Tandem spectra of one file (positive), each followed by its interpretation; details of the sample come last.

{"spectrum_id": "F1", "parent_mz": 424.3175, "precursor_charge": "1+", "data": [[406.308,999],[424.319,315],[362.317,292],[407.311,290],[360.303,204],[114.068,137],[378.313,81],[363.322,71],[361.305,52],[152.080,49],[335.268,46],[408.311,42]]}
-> Likely formula C23H41N3O4 ([M+H]+, ion C23H42N3O4+). Estimated probability 0.95. Retention 450 s.
Annotated peaks: m/z 424.319 precursor; m/z 406.308 C23H40N3O3+ loss of H2O; m/z 362.317 C22H40N3O+ loss of CH2O3; m/z 335.268 C20H35N2O2+ loss of C3H7NO2

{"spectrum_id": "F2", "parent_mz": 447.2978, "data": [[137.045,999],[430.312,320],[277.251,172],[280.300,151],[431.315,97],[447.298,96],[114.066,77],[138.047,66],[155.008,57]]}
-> No annotation. Retention 451 s.

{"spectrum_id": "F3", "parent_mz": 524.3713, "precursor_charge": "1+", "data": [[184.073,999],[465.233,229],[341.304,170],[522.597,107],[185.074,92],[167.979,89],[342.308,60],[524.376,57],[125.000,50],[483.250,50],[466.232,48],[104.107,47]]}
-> [M+H]+ of LPC 18:0, C26H54NO7P (rule-based lipid annotation). Retention 456 s.
Annotated peaks: m/z 524.376 precursor; m/z 341.304 C21H41O3+; m/z 184.073 C5H15NO4P+; m/z 125.000 C2H6O4P+; m/z 104.107 C5H14NO+

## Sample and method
Source given for the study: food metagenome
Instrument: maXis
Preparation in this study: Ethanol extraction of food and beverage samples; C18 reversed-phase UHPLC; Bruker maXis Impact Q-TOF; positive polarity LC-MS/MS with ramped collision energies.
Material: food and beverage
Method: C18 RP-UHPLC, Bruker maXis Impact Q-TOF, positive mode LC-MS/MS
Extract: ethanol
Title: Global Foodomics dataset 3500
